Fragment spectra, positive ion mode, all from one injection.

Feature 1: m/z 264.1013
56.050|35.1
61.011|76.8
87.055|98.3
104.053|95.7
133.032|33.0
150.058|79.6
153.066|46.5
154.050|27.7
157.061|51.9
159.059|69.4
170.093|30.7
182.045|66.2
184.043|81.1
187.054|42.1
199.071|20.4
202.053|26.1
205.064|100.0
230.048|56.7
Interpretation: Likely formula C9H17N3O4S ([M+H]+, ion C9H18N3O4S+). Likely class: Carboxylic acids and derivatives. Estimated probability 1.00. RT 1.2 min.
Candidates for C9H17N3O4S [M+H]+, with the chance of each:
  Asn-Met, CSCCC(NC(=O)C(N)CC(N)=O)C(=O)O, p=0.47
  not listed, p=0.53
Peak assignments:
  205.064: C7H13N2O3S+ loss of C2H5NO
  202.053: C8H12NO3S+ loss of CH6N2O
  199.071: C8H11N2O4+ loss of CH7NS
  187.054: C7H11N2O2S+ loss of C2H7NO2
  184.043: C8H10NO2S+ loss of CH8N2O2
  170.093: C7H12N3O2+ loss of C2H6O2S
  159.059: C6H11N2OS+
  157.061: C6H9N2O3+
  154.050: C7H8NO3+
  153.066: C7H9N2O2+
  150.058: C5H12NO2S+
  133.032: C5H9O2S+
  104.053: C4H10NS+
  87.055: C3H7N2O+
  61.011: C2H5S+
  56.050: C3H6N+

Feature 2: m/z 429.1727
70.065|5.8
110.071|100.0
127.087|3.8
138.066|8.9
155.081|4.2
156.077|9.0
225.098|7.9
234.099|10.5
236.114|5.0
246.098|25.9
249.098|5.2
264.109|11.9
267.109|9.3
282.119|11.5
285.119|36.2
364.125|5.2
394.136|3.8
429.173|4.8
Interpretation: Likely formula C16H24N6O8 ([M+H]+, ion C16H25N6O8+). Likely class: Polypeptides. Estimated probability 1.00. RT 1.7 min.
Candidates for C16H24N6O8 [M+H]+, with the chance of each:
  NCC(=O)NC(CO)C(=O)NC(Cc1cnc[nH]1)C(=O)NC(CCC(=O)O)C(=O)O (in silico), p=0.24
  not listed, p=0.76
Peak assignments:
  429.173: C16H25N6O8+ precursor
  364.125: C15H18N5O6+ loss of CH7NO2
  285.119: C11H17N4O5+
  282.119: C11H16N5O4+
  267.109: C11H15N4O4+
  264.109: C11H14N5O3+
  249.098: C11H13N4O3+
  246.098: C11H12N5O2+
  236.114: C10H14N5O2+
  234.099: C10H12N5O2+
  225.098: C9H13N4O3+
  156.077: C6H10N3O2+
  155.081: C7H11N2O2+
  138.066: C6H8N3O+
  110.071: C5H8N3+
  70.065: C4H8N+

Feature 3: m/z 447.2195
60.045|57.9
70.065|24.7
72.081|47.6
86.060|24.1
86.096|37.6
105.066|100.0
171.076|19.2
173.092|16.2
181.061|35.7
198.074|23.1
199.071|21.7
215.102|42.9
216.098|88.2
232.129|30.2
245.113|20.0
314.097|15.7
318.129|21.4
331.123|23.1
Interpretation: Likely formula C17H30N6O8 ([M+H]+, ion C17H31N6O8+). Estimated probability 0.94. RT 1.5 min.
Candidates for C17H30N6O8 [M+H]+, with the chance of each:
  CC(C)C(NC(=O)C(CCC(N)=O)NC(=O)C(N)CO)C(=O)NC(CC(N)=O)C(=O)O (in silico), p=0.14
  not listed, p=0.86
Peak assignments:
  318.129: C12H20N3O7+
  314.097: C10H14N6O6+•
  245.113: C10H17N2O5+
  232.129: C9H18N3O4+
  216.098: C8H14N3O4+
  215.102: C9H15N2O4+
  199.071: C8H11N2O4+
  181.061: C8H9N2O3+
  173.092: C7H13N2O3+
  171.076: C7H11N2O3+
  105.066: C3H9N2O2+
  86.096: C5H12N+
  86.060: C4H8NO+
  72.081: C4H10N+
  70.065: C4H8N+
  60.045: C2H6NO+

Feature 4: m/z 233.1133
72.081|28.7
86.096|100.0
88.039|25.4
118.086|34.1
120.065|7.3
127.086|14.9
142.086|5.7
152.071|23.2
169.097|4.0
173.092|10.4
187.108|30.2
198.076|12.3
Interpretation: Likely formula C9H16N2O5 ([M+H]+, ion C9H17N2O5+). Likely class: Carboxylic acids and derivatives. Estimated probability 1.00. RT 1.4 min.
Candidates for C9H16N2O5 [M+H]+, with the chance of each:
  Aspartyl-Valine, CC(C)C(NC(=O)C(N)CC(=O)O)C(=O)O, p=0.18
  not listed, p=0.82
Peak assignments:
  198.076: C9H12NO4+ loss of H2O + NH3
  187.108: C8H15N2O3+ loss of CH2O2
  173.092: C7H13N2O3+ loss of C2H4O2
  152.071: C8H10NO2+ loss of CH7NO3
  142.086: C7H12NO2+ loss of C2H5NO3
  127.086: C6H11N2O+
  120.065: C4H10NO3+
  118.086: C5H12NO2+
  88.039: C3H6NO2+
  86.096: C5H12N+
  72.081: C4H10N+

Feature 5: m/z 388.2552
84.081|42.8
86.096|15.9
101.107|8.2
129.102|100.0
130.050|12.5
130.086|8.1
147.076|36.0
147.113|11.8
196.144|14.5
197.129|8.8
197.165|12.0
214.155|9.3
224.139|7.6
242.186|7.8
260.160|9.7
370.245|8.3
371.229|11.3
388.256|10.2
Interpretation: Level 3: C17H33N5O5 | [M+H]+ | glutaminylleucyllysine or isomer | CC(C)CC(NC(=O)C(N)CCC(N)=O)C(=O)NC(CCCCN)C(=O)O. RT 1.3 min.
Peak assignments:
  388.256: C17H34N5O5+ precursor
  371.229: C17H31N4O5+ loss of NH3
  370.245: C17H32N5O4+ loss of H2O
  224.139: C11H18N3O2+
  214.155: C10H20N3O2+
  197.129: C10H17N2O2+
  196.144: C10H18N3O+
  147.113: C6H15N2O2+
  147.076: C5H11N2O3+
  130.086: C6H12NO2+
  130.050: C5H8NO3+
  129.102: C6H13N2O+
  101.107: C5H13N2+
  86.096: C5H12N+
  84.081: C5H10N+

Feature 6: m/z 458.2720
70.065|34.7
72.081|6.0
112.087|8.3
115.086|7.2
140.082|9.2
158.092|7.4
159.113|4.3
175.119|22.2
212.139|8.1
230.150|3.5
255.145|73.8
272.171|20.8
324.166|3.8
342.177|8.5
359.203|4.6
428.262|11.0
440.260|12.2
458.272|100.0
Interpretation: Likely formula C19H35N7O6 ([M+H]+, ion C19H36N7O6+). Estimated probability 0.99. RT 1.6 min.
Candidates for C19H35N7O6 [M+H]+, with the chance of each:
  CC(C)C(N)C(=O)NC(CO)C(=O)N1CCCC1C(=O)NC(CCCNC(=N)N)C(=O)O (in silico), p=0.19
  not listed, p=0.81
Peak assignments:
  458.272: C19H36N7O6+ precursor
  440.260: C19H34N7O5+ loss of H2O
  428.262: C18H34N7O5+ loss of CH2O
  359.203: C14H27N6O5+ loss of C5H9NO
  342.177: C14H24N5O5+
  324.166: C14H22N5O4+
  272.171: C11H22N5O3+
  255.145: C11H19N4O3+
  230.150: C10H20N3O3+
  212.139: C10H18N3O2+
  175.119: C6H15N4O2+
  159.113: C7H15N2O2+
  158.092: C6H12N3O2+
  140.082: C6H10N3O+
  115.086: C5H11N2O+
  112.087: C5H10N3+
  72.081: C4H10N+
  70.065: C4H8N+

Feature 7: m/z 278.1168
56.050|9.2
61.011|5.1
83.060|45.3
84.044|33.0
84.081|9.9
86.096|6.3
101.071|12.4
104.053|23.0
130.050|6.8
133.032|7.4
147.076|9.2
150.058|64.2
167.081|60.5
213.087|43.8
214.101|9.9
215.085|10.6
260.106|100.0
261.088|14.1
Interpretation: The ion is C10H20N3O4S+. Likely class: Carboxylic acids and derivatives. Estimated probability 1.00. RT 1.2 min.
Peak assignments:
  260.106: C10H18N3O3S+ loss of H2O
  215.085: C9H15N2O2S+ loss of CH5NO2
  214.101: C9H16N3OS+ loss of CH2O2 + H2O
  213.087: C9H13N2O4+ loss of CH7NS
  167.081: C8H11N2O2+
  150.058: C5H12NO2S+
  147.076: C5H11N2O3+
  133.032: C5H9O2S+
  130.050: C5H8NO3+
  104.053: C4H10NS+
  101.071: C4H9N2O+
  86.096: C5H12N+
  84.081: C5H10N+
  84.044: C4H6NO+
  83.060: C4H7N2+
  61.011: C2H5S+
  56.050: C3H6N+

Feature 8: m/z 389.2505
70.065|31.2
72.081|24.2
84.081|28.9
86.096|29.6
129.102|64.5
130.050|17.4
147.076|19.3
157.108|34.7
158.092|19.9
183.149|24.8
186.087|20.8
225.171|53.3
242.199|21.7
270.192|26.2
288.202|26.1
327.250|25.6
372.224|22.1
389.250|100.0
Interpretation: Likely formula C16H32N6O5 ([M+H]+, ion C16H33N6O5+). Estimated probability 0.98. RT 1.6 min.
Candidates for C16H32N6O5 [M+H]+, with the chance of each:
  Arg-Ile-Thr, CCC(C)C(NC(=O)C(N)CCCN=C(N)N)C(=O)NC(C(=O)O)C(C)O, p=0.06
  Arg-Leu-Thr, CC(C)CC(NC(=O)C(N)CCCN=C(N)N)C(=O)NC(C(=O)O)C(C)O, p=0.04
  not listed, p=0.90
Peak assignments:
  389.250: C16H33N6O5+ precursor
  372.224: C16H30N5O5+ loss of NH3
  327.250: C15H31N6O2+ loss of CH2O3
  288.202: C12H26N5O3+
  270.192: C12H24N5O2+
  225.171: C11H21N4O+
  186.087: C7H12N3O3+
  183.149: C10H19N2O+
  158.092: C6H12N3O2+
  157.108: C6H13N4O+
  147.076: C5H11N2O3+
  130.050: C5H8NO3+
  129.102: C6H13N2O+
  86.096: C5H12N+
  84.081: C5H10N+
  72.081: C4H10N+
  70.065: C4H8N+

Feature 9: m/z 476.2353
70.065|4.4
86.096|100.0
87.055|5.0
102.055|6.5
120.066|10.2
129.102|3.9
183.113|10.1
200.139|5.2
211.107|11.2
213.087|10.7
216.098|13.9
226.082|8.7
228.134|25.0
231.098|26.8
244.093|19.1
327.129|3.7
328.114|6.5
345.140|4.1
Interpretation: Likely formula C19H33N5O9 ([M+H]+, ion C19H34N5O9+). Estimated probability 1.00. RT 1.7 min.
Candidates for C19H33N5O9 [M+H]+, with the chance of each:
  CCC(C)C(N)C(=O)NC(CC(N)=O)C(=O)NC(CCC(=O)O)C(=O)NC(C(=O)O)C(C)O (in silico), p=0.16
  not listed, p=0.84
Peak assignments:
  345.140: C13H21N4O7+
  328.114: C13H18N3O7+
  244.093: C9H14N3O5+
  231.098: C9H15N2O5+
  228.134: C10H18N3O3+
  226.082: C9H12N3O4+
  216.098: C8H14N3O4+
  213.087: C9H13N2O4+
  211.107: C10H15N2O3+
  200.139: C9H18N3O2+
  183.113: C9H15N2O2+
  120.066: C4H10NO3+
  102.055: C4H8NO2+
  87.055: C3H7N2O+
  86.096: C5H12N+
  70.065: C4H8N+

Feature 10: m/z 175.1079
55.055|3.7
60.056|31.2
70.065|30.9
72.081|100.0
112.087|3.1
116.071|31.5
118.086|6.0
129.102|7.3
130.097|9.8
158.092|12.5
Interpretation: Likely formula C7H14N2O3 ([M+H]+, ion C7H15N2O3+). Estimated probability 0.98. RT 1.3 min.
Candidates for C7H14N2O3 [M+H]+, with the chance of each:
  Gly-Val, CC(C)C(NC(=O)CN)C(=O)O, p=0.50
  not listed, p=0.50
Peak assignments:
  129.102: C6H13N2O+ loss of CH2O2
  118.086: C5H12NO2+ loss of C2H3NO
  116.071: C5H10NO2+ loss of C2H5NO
  72.081: C4H10N+
  70.065: C4H8N+

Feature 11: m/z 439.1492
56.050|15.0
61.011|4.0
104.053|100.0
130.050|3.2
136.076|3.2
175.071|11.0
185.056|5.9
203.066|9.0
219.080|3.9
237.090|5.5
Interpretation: Likely formula C15H26N4O9S ([M+H]+, ion C15H27N4O9S+). Likely class: Polypeptides. Estimated probability 0.99. RT 1.7 min.
Candidates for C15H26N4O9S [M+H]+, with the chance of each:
  CSCCC(NC(=O)C(CO)NC(=O)C(N)CC(=O)O)C(=O)NC(CO)C(=O)O (in silico), p=0.04
  CSCCC(N)C(=O)NC(CO)C(=O)NC(CC(=O)O)C(=O)NC(CO)C(=O)O (in silico), p=0.04
  CSCCC(NC(=O)C(CC(=O)O)NC(=O)C(N)CO)C(=O)NC(CO)C(=O)O (in silico), p=0.03
  not listed, p=0.89
Peak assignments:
  237.090: C8H17N2O4S+
  203.066: C7H11N2O5+
  185.056: C7H9N2O4+
  175.071: C6H11N2O4+
  104.053: C4H10NS+
  56.050: C3H6N+

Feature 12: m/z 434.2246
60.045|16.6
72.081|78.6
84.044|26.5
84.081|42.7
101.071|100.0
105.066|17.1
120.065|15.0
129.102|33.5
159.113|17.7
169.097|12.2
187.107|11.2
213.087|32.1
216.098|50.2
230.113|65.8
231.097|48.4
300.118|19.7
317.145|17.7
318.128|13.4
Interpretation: Likely formula C17H31N5O8 ([M+H]+, ion C17H32N5O8+). Estimated probability 0.99. RT 1.4 min.
Candidates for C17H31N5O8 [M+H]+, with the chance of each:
  CC(C)C(N)C(=O)NC(CO)C(=O)NC(CCC(N)=O)C(=O)NC(C(=O)O)C(C)O (in silico), p=0.13
  not listed, p=0.87
Peak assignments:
  318.128: C12H20N3O7+
  317.145: C12H21N4O6+
  300.118: C12H18N3O6+
  231.097: C9H15N2O5+
  230.113: C9H16N3O4+
  216.098: C8H14N3O4+
  213.087: C9H13N2O4+
  187.107: C8H15N2O3+
  169.097: C8H13N2O2+
  159.113: C7H15N2O2+
  129.102: C6H13N2O+
  120.065: C4H10NO3+
  105.066: C3H9N2O2+
  101.071: C4H9N2O+
  84.081: C5H10N+
  84.044: C4H6NO+
  72.081: C4H10N+
  60.045: C2H6NO+

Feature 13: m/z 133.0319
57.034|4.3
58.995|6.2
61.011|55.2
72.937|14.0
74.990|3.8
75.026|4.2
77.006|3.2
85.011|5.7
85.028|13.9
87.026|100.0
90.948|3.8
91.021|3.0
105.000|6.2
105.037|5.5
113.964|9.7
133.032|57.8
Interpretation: Likely formula C5H8O2S ([M+H]+, ion C5H9O2S+). Estimated probability 0.92. RT 1.1 min.
Candidates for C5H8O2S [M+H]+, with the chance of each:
  3-methylsulfanyloxolan-2-one, CSC1CCOC1=O, p=0.42
  not listed, p=0.58
Peak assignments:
  133.032: C5H9O2S+ precursor
  105.037: C4H9OS+ loss of CO
  105.000: C3H5O2S+ loss of C2H4
  87.026: C4H7S+ loss of CH2O2
  85.028: C4H5O2+ loss of CH4S
  85.011: C4H5S+ loss of CH4O2
  75.026: C3H7S+ loss of C2H2O2
  61.011: C2H5S+ loss of C3H4O2
  58.995: C2H3S+ loss of C3H6O2
  57.034: C3H5O+ loss of C2H4OS

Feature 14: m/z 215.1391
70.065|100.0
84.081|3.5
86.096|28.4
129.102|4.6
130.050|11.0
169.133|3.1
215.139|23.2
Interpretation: Formula C10H18N2O3, ion [M+H]+. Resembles H-Pro-Val-OH (CC(C)C(NC(=O)C1CCCN1)C(=O)O) but not peak for peak; possibly an isomer. (Carboxylic acids and derivatives). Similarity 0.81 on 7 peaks. RT 1.6 min.
Peak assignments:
  215.139: C10H19N2O3+ precursor
  169.133: C9H17N2O+ loss of CH2O2
  129.102: C6H13N2O+ loss of C4H6O2
  86.096: C5H12N+
  84.081: C5H10N+
  70.065: C4H8N+

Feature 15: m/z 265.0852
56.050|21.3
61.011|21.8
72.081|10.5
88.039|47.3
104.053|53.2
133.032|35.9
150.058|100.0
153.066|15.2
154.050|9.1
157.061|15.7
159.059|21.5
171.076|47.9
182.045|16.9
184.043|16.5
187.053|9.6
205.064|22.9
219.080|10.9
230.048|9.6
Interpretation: Likely formula C9H16N2O5S ([M+H]+, ion C9H17N2O5S+). Likely class: Carboxylic acids and derivatives. Estimated probability 1.00. RT 1.6 min.
Candidates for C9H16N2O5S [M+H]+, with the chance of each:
  Asp-Met, CSCCC(NC(=O)C(N)CC(=O)O)C(=O)O, p=0.47
  not listed, p=0.53
Peak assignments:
  230.048: C9H12NO4S+ loss of H2O + NH3
  219.080: C8H15N2O3S+ loss of CH2O2
  205.064: C7H13N2O3S+ loss of C2H4O2
  187.053: C7H11N2O2S+ loss of C2H6O3
  184.043: C8H10NO2S+ loss of CH7NO3
  182.045: C8H8NO4+ loss of CH9NOS
  171.076: C7H11N2O3+ loss of C2H6O2S
  159.059: C6H11N2OS+
  157.061: C6H9N2O3+
  154.050: C7H8NO3+
  153.066: C7H9N2O2+
  150.058: C5H12NO2S+
  133.032: C5H9O2S+
  104.053: C4H10NS+
  88.039: C3H6NO2+
  72.081: C4H10N+
  61.011: C2H5S+
  56.050: C3H6N+

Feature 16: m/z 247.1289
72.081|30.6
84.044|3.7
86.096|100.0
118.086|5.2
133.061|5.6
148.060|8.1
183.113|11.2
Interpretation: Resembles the [M+H]+ spectrum of Leu-Glu (CC(C)CC(N)C(=O)NC(CCC(=O)O)C(=O)O, m/z 261.1445); the precursor differs by -CH2. Likely C10H18N2O5, observed as [M+H]+. Suggests one CH2 fewer (demethylated form or lower homolog). Treat the relationship as a lead only. RT 1.3 min.
Peak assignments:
  148.060: C5H10NO4+ loss of C5H9NO
  133.061: C4H9N2O3+
  118.086: C5H12NO2+
  86.096: C5H12N+
  84.044: C4H6NO+
  72.081: C4H10N+

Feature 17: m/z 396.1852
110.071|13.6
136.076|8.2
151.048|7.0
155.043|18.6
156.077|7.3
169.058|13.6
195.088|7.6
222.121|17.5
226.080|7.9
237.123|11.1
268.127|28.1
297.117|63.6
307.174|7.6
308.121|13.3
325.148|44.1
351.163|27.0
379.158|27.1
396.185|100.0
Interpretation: Likely formula C15H27N5O6 ([M+Na]+, ion C15H27N5NaO6+). Estimated probability 0.93. RT 1.6 min.
Peak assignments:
  396.185: C15H27N5NaO6+ precursor
  379.158: C15H24N4NaO6+ loss of NH3
  351.163: C14H24N4NaO5+ loss of CH3NO
  325.148: C12H22N4NaO5+ loss of C3H5NO
  308.121: C12H19N3NaO5+ loss of C3H8N2O
  307.174: C13H24N4NaO3+ loss of C2H3NO3
  297.117: C10H18N4NaO5+ loss of C5H9NO
  268.127: C10H19N3NaO4+
  237.123: C12H17N2O3+
  226.080: C7H13N3NaO4+
  222.121: C9H17N3NaO2+
  195.088: C8H11N4O2+
  169.058: C5H10N2NaO3+
  156.077: C6H10N3O2+
  155.043: C4H8N2NaO3+
  151.048: C5H8N2NaO2+
  136.076: C8H10NO+
  110.071: C5H8N3+

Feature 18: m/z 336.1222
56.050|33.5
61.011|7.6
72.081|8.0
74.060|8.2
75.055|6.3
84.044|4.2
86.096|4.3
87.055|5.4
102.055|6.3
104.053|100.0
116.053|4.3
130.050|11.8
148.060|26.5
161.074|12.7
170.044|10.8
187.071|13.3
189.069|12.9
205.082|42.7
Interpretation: Likely formula C12H21N3O6S ([M+H]+, ion C12H22N3O6S+). Estimated probability 1.00. RT 1.4 min.
Candidates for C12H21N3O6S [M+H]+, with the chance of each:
  Met-Gly-Glu, CSCCC(N)C(=O)NCC(=O)NC(CCC(=O)O)C(=O)O, p=0.47
  not listed, p=0.53
Peak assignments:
  205.082: C7H13N2O5+
  189.069: C7H13N2O2S+
  187.071: C7H11N2O4+
  170.044: C7H8NO4+
  161.074: C6H13N2OS+
  148.060: C5H10NO4+
  130.050: C5H8NO3+
  116.053: C5H10NS+
  104.053: C4H10NS+
  102.055: C4H8NO2+
  87.055: C3H7N2O+
  86.096: C5H12N+
  84.044: C4H6NO+
  75.055: C2H7N2O+
  74.060: C3H8NO+
  72.081: C4H10N+
  61.011: C2H5S+
  56.050: C3H6N+

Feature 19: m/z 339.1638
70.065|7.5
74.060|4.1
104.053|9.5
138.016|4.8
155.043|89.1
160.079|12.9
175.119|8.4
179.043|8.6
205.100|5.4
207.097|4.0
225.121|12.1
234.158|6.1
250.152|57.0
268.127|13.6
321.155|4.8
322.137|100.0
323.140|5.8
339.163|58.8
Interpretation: Likely formula C13H24N4O5 ([M+Na]+, ion C13H24N4NaO5+). Estimated probability 0.95. RT 1.5 min.
Peak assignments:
  339.163: C13H24N4NaO5+ precursor
  322.137: C13H21N3NaO5+ loss of NH3
  268.127: C10H19N3NaO4+ loss of C3H5NO
  250.152: C11H21N3NaO2+ loss of C2H3NO3
  234.158: C11H21N3NaO+
  225.121: C9H18N2NaO3+
  179.043: C6H8N2NaO3+
  175.119: C6H15N4O2+
  155.043: C4H8N2NaO3+
  138.016: C4H5NNaO3+
  74.060: C3H8NO+
  70.065: C4H8N+

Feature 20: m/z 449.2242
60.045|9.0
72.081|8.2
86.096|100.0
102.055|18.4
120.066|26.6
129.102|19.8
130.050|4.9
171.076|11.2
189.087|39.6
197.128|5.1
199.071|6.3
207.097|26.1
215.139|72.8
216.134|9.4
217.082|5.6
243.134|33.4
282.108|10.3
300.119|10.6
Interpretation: Likely formula C18H32N4O9 ([M+H]+, ion C18H33N4O9+). Likely class: Polypeptides. Estimated probability 0.99. RT 1.7 min.
Candidates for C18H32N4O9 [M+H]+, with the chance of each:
  CC(C)CC(N)C(=O)NC(CCC(=O)O)C(=O)NC(CO)C(=O)NC(C(=O)O)C(C)O (in silico), p=0.10
  CCC(C)C(N)C(=O)NC(CCC(=O)O)C(=O)NC(CO)C(=O)NC(C(=O)O)C(C)O (in silico), p=0.05
  not listed, p=0.85
Peak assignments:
  300.119: C12H18N3O6+
  243.134: C11H19N2O4+
  217.082: C8H13N2O5+
  216.134: C9H18N3O3+
  215.139: C10H19N2O3+
  207.097: C7H15N2O5+
  199.071: C8H11N2O4+
  197.128: C10H17N2O2+
  189.087: C7H13N2O4+
  171.076: C7H11N2O3+
  130.050: C5H8NO3+
  129.102: C6H13N2O+
  120.066: C4H10NO3+
  102.055: C4H8NO2+
  86.096: C5H12N+
  72.081: C4H10N+
  60.045: C2H6NO+

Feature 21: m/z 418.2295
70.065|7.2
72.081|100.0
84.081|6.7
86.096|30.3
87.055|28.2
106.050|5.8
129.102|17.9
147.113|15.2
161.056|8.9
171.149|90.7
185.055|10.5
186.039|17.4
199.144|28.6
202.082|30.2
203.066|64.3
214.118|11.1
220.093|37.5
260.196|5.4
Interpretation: Likely formula C17H31N5O7 ([M+H]+, ion C17H32N5O7+). Estimated probability 0.99. RT 1.7 min.
Candidates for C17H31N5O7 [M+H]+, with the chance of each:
  CC(C)C(N)C(=O)NC(C(=O)NC(CC(N)=O)C(=O)NC(CO)C(=O)O)C(C)C (in silico), p=0.20
  not listed, p=0.80
Peak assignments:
  260.196: C12H26N3O3+
  220.093: C7H14N3O5+
  214.118: C9H16N3O3+
  203.066: C7H11N2O5+
  202.082: C7H12N3O4+
  199.144: C10H19N2O2+
  186.039: C7H8NO5+
  185.055: C7H9N2O4+
  171.149: C9H19N2O+
  161.056: C5H9N2O4+
  147.113: C6H15N2O2+
  129.102: C6H13N2O+
  106.050: C3H8NO3+
  87.055: C3H7N2O+
  86.096: C5H12N+
  84.081: C5H10N+
  72.081: C4H10N+
  70.065: C4H8N+

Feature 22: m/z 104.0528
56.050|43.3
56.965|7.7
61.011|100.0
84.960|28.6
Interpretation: The ion is C4H10NS+. May be an in-source fragment. Estimated probability 1.00. RT 1.2 min.
Peak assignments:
  61.011: C2H5S+ loss of C2H5N
  56.050: C3H6N+ loss of CH4S

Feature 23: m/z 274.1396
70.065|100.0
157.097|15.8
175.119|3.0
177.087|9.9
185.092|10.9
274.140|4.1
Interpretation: Likely formula C11H19N3O5 ([M+H]+, ion C11H20N3O5+). Estimated probability 0.99. RT 1.4 min.
Candidates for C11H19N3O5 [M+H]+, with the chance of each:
  Pro-Ser-Ala, CC(NC(=O)C(CO)NC(=O)C1CCCN1)C(=O)O, p=0.14
  not listed, p=0.86
Peak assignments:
  274.140: C11H20N3O5+ precursor
  185.092: C8H13N2O3+ loss of C3H7NO2
  177.087: C6H13N2O4+ loss of C5H7NO
  157.097: C7H13N2O2+
  70.065: C4H8N+

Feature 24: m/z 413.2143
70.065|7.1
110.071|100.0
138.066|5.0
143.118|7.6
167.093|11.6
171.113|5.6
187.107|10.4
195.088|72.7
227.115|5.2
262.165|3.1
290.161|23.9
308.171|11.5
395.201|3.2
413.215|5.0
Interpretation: Likely formula C17H28N6O6 ([M+H]+, ion C17H29N6O6+). Likely class: Polypeptides. Estimated probability 0.99. RT 1.6 min.
Candidates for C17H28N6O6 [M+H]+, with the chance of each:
  CC(C)CC(NC(=O)CNC(=O)C(N)Cc1cnc[nH]1)C(=O)NC(CO)C(=O)O (in silico), p=0.10
  CCC(C)C(NC(=O)CNC(=O)C(N)Cc1cnc[nH]1)C(=O)NC(CO)C(=O)O (in silico), p=0.07
  not listed, p=0.83
Peak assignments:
  413.215: C17H29N6O6+ precursor
  308.171: C14H22N5O3+
  290.161: C14H20N5O2+
  195.088: C8H11N4O2+
  187.107: C8H15N2O3+
  171.113: C8H15N2O2+
  167.093: C7H11N4O+
  143.118: C7H15N2O+
  138.066: C6H8N3O+
  110.071: C5H8N3+
  70.065: C4H8N+

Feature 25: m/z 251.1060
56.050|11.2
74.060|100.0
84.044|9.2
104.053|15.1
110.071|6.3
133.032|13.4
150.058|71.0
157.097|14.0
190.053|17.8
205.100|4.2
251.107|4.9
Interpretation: Neutral formula C9H18N2O4S ([M+H]+); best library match Thr-Met, SMILES CSCCC(NC(=O)C(N)C(C)O)C(=O)O. RT 1.4 min.
Peak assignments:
  251.107: C9H19N2O4S+ precursor
  205.100: C8H17N2O2S+ loss of CH2O2
  190.053: C7H12NO3S+ loss of C2H7NO
  157.097: C7H13N2O2+ loss of C2H6O2S
  150.058: C5H12NO2S+ (piece *NC(CCSC)C(=O)O)
  133.032: C5H9O2S+ (piece *C(CCSC)C(=O)O)
  104.053: C4H10NS+
  84.044: C4H6NO+
  74.060: C3H8NO+
  56.050: C3H6N+

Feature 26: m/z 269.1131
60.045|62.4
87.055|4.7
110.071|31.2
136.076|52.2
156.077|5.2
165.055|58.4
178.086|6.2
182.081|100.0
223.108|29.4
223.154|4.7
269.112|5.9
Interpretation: Putatively Ser-Tyr (C12H16N2O5, [M+H]+): C(c1ccc(O)cc1)C(NC(=O)C(N)CO)C(=O)O. Belongs to Organic acids and derivatives > Carboxylic acids and derivatives. RT 1.7 min.
Peak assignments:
  269.112: C12H17N2O5+ precursor
  223.108: C11H15N2O3+ loss of CH2O2
  182.081: C9H12NO3+ (piece *NC(Cc1ccc(O)cc1)C(=O)O)
  178.086: C10H12NO2+ loss of C2H5NO3
  165.055: C9H9O3+ (piece *C(Cc1ccc(O)cc1)C(=O)O)
  136.076: C8H10NO+ tyrosine immonium
  87.055: C3H7N2O+
  60.045: C2H6NO+

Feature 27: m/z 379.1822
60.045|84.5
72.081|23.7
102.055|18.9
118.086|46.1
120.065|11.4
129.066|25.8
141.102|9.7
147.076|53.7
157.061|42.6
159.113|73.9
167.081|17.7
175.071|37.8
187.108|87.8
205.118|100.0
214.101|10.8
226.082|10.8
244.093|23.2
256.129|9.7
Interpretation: Likely formula C14H26N4O8 ([M+H]+, ion C14H27N4O8+). Likely class: Polypeptides. Estimated probability 1.00. RT 1.4 min.
Candidates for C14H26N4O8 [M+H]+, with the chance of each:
  CC(C)C(NC(=O)C(CO)NC(=O)C(CO)NC(=O)C(N)CO)C(=O)O (in silico), p=0.20
  CC(C)C(NC(=O)C(N)CO)C(=O)NC(CO)C(=O)NC(CO)C(=O)O, p=0.04
  not listed, p=0.76
Peak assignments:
  256.129: C11H18N3O4+
  244.093: C9H14N3O5+
  205.118: C8H17N2O4+
  187.108: C8H15N2O3+
  175.071: C6H11N2O4+
  167.081: C8H11N2O2+
  159.113: C7H15N2O2+
  157.061: C6H9N2O3+
  147.076: C5H11N2O3+
  141.102: C7H13N2O+
  129.066: C5H9N2O2+
  120.065: C4H10NO3+
  118.086: C5H12NO2+
  102.055: C4H8NO2+
  72.081: C4H10N+
  60.045: C2H6NO+

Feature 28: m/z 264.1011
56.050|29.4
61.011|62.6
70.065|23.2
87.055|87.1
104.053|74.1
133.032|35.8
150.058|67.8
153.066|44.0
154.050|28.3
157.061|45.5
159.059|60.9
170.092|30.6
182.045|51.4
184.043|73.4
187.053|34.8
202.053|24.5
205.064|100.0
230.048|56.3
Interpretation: Likely formula C9H17N3O4S ([M+H]+, ion C9H18N3O4S+). Estimated probability 1.00. RT 1.6 min.
Candidates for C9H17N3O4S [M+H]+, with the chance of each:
  Asn-Met, CSCCC(NC(=O)C(N)CC(N)=O)C(=O)O, p=0.47
  not listed, p=0.53
Peak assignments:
  205.064: C7H13N2O3S+ loss of C2H5NO
  202.053: C8H12NO3S+ loss of CH6N2O
  187.053: C7H11N2O2S+ loss of C2H7NO2
  184.043: C8H10NO2S+ loss of CH8N2O2
  170.092: C7H12N3O2+ loss of C2H6O2S
  159.059: C6H11N2OS+
  157.061: C6H9N2O3+
  154.050: C7H8NO3+
  153.066: C7H9N2O2+
  150.058: C5H12NO2S+
  133.032: C5H9O2S+
  104.053: C4H10NS+
  87.055: C3H7N2O+
  70.065: C4H8N+
  61.011: C2H5S+
  56.050: C3H6N+

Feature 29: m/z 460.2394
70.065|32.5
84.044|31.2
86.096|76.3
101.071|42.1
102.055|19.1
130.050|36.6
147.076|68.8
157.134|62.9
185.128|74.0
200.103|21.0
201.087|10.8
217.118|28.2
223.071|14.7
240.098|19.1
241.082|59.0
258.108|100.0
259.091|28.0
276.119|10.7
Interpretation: Likely formula C19H33N5O8 ([M+H]+, ion C19H34N5O8+). Estimated probability 0.99. RT 1.6 min.
Peak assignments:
  276.119: C10H18N3O6+
  259.091: C8H13N5O5+•
  258.108: C10H16N3O5+
  241.082: C10H13N2O5+
  240.098: C10H14N3O4+
  223.071: C10H11N2O4+
  217.118: C9H17N2O4+
  201.087: C8H13N2O4+
  200.103: C8H14N3O3+
  185.128: C9H17N2O2+
  157.134: C8H17N2O+
  147.076: C5H11N2O3+
  130.050: C5H8NO3+
  102.055: C4H8NO2+
  101.071: C4H9N2O+
  86.096: C5H12N+
  84.044: C4H6NO+
  70.065: C4H8N+

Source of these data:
Study organism: Mammalia
Acquired on: Q Exactive
Extract: 50% methanol
Material: in vitro digested food
Method: LC-MS/MS, Q Exactive, DDA
Dataset: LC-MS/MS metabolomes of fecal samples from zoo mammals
